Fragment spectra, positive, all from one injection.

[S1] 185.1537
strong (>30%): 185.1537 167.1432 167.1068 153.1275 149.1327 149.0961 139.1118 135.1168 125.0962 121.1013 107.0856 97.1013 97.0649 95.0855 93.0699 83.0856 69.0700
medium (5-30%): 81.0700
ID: The ion is C11H21O2+. Estimated probability 1.00. RT 1199 s.
Peak formulas, by exact mass: 185.1537 C11H21O2+ (precursor); 167.1432 C11H19O+ (loss of H2O); 153.1275 C10H17O+ (loss of CH4O); 149.1327 C11H17+ (loss of 2 H2O); 139.1118 C9H15O+ (loss of C2H6O); 135.1168 C10H15+ (loss of CH6O2); 125.0962 C8H13O+ (loss of C3H8O); 121.1013 C9H13+ (loss of C2H8O2); 107.0856 C8H11+ (loss of C3H10O2); 97.1013 C7H13+ (loss of C4H8O2); 97.0649 C6H9O+ (loss of C5H12O); 95.0855 C7H11+ (loss of C4H10O2); 93.0699 C7H9+ (loss of C4H12O2); 83.0856 C6H11+; 81.0700 C6H9+; 69.0700 C5H9+

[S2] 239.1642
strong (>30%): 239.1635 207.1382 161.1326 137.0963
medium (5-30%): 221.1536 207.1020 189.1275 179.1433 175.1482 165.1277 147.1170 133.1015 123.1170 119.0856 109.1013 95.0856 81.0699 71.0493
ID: The ion is C14H23O3+. Estimated probability 1.00. RT 1200 s.
Peak formulas, by exact mass: 239.1635 C14H23O3+ (precursor); 221.1536 C14H21O2+ (loss of H2O); 207.1382 C13H19O2+ (loss of CH4O); 189.1275 C13H17O+ (loss of CH6O2); 179.1433 C12H19O+ (loss of C2H4O2); 175.1482 C13H19+ (loss of CH2O2 + H2O); 165.1277 C11H17O+ (loss of C3H6O2); 161.1326 C12H17+ (loss of C2H6O3); 147.1170 C11H15+ (loss of C3H8O3); 137.0963 C9H13O+; 133.1015 C10H13+; 123.1170 C9H15+; 119.0856 C9H11+; 109.1013 C8H13+; 95.0856 C7H11+; 81.0699 C6H9+; 71.0493 C4H7O+

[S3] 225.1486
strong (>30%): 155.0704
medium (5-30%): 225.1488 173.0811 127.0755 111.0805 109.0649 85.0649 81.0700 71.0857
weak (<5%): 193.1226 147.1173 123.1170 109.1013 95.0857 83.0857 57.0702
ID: The ion is C13H21O3+. Estimated probability 1.00. RT 1201 s.
Peak formulas, by exact mass: 225.1488 C13H21O3+ (precursor); 155.0704 C8H11O3+ (loss of C5H10); 127.0755 C7H11O2+ (loss of C6H10O); 111.0805 C7H11O+; 109.0649 C7H9O+; 85.0649 C5H9O+; 81.0700 C6H9+; 71.0857 C5H11+

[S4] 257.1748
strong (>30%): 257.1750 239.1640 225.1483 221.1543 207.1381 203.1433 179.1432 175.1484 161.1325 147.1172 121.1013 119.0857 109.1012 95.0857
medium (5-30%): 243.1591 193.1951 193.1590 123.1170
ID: The ion is C14H25O4+. Estimated probability 1.00. RT 1202 s.
Peak formulas, by exact mass: 257.1750 C14H25O4+ (precursor); 243.1591 C13H23O4+ (loss of CH2); 239.1640 C14H23O3+ (loss of H2O); 225.1483 C13H21O3+ (loss of CH4O); 221.1543 C14H21O2+ (loss of 2 H2O); 207.1381 C13H19O2+ (loss of CH6O2); 203.1433 C14H19O+ (loss of 3 H2O); 193.1590 C13H21O+ (loss of CH2O2 + H2O); 179.1432 C12H19O+ (loss of C2H6O3); 175.1484 C13H19+ (loss of CH6O4); 161.1325 C12H17+ (loss of C2H8O4); 147.1172 C11H15+; 123.1170 C9H15+; 121.1013 C9H13+; 119.0857 C9H11+; 109.1012 C8H13+; 95.0857 C7H11+

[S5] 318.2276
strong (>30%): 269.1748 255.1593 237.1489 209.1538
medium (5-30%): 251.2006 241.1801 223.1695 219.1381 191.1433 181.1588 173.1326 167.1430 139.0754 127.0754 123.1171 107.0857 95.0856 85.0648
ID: The ion is C16H32NO5+. Estimated probability 1.00. RT 1204 s.
Peak formulas, by exact mass: 269.1748 C15H25O4+ (loss of CH7NO); 255.1593 C14H23O4+ (loss of C2H9NO); 241.1801 C14H25O3+ (loss of C2H7NO2); 237.1489 C14H21O3+ (loss of C2H11NO2); 223.1695 C14H23O2+ (loss of C2H9NO3); 219.1381 C14H19O2+ (loss of C2H13NO3); 209.1538 C13H21O2+; 191.1433 C13H19O+; 181.1588 C12H21O+; 173.1326 C13H17+; 167.1430 C11H19O+; 139.0754 C8H11O2+; 127.0754 C7H11O2+; 123.1171 C9H15+; 107.0857 C8H11+; 95.0856 C7H11+; 85.0648 C5H9O+

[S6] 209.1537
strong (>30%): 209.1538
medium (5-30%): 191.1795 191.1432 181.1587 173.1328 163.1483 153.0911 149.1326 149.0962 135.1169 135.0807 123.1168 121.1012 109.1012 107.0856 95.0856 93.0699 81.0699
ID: The ion is C13H21O2+. Estimated probability 1.00. RT 1204 s.
Peak formulas, by exact mass: 209.1538 C13H21O2+ (precursor); 191.1432 C13H19O+ (loss of H2O); 181.1587 C12H21O+ (loss of CO); 173.1328 C13H17+ (loss of 2 H2O); 163.1483 C12H19+ (loss of CH2O2); 153.0911 C9H13O2+ (loss of C4H8); 149.1326 C11H17+ (loss of C2H4O2); 149.0962 C10H13O+ (loss of C3H8O); 135.1169 C10H15+ (loss of C3H6O2); 135.0807 C9H11O+ (loss of C4H10O); 123.1168 C9H15+ (loss of C4H6O2); 121.1012 C9H13+ (loss of C4H8O2); 109.1012 C8H13+; 107.0856 C8H11+; 95.0856 C7H11+; 93.0699 C7H9+; 81.0699 C6H9+

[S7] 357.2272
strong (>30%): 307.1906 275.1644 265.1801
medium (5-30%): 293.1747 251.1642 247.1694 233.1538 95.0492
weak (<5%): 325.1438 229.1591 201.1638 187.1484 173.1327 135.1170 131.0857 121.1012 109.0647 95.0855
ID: Ion C19H33O6+, likely [M+H]+ of C19H32O6; structure open. Estimated probability 0.97. RT 1204 s.
Peak formulas, by exact mass: 307.1906 C18H27O4+ (loss of CH6O2); 293.1747 C17H25O4+ (loss of C2H8O2); 275.1644 C17H23O3+ (loss of C2H10O3); 265.1801 C16H25O3+ (loss of C3H8O3); 251.1642 C15H23O3+; 247.1694 C16H23O2+; 95.0492 C6H7O+

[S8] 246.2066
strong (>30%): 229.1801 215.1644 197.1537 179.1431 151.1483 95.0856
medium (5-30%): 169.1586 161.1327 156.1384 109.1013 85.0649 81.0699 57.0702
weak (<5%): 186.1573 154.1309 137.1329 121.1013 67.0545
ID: The ion is C13H28NO3+. Estimated probability 1.00. RT 1205 s.
Peak formulas, by exact mass: 229.1801 C13H25O3+ (loss of NH3); 215.1644 C12H23O3+ (loss of CH5N); 197.1537 C12H21O2+ (loss of CH7NO); 179.1431 C12H19O+ (loss of CH9NO2); 169.1586 C11H21O+ (loss of C2H7NO2); 161.1327 C12H17+ (loss of CH11NO3); 156.1384 C9H18NO+ (loss of C4H10O2); 151.1483 C11H19+ (loss of C2H9NO3); 121.1013 C9H13+; 109.1013 C8H13+; 95.0856 C7H11+; 85.0649 C5H9O+; 81.0699 C6H9+; 57.0702 C4H9+

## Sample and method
Listed for the study as a whole: Synechococcus, environmental samples
Acquired on: Q Exactive HF
Study design: Interlaboratory comparison of LC-MS/MS analysis of marine dissolved organic matter (DOM) and an algae extract. Samples include an algae extract, a marine DOM sample, and mixtures of the two at different ratios, with QC mix and water blanks.
Preparation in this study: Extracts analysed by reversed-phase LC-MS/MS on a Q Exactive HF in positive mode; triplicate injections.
Run details: method: positive mode LC-MS/MS, Q Exactive HF; material: marine dissolved organic matter
Dataset: DOM Interlab-LCMS 2021 - Lab24
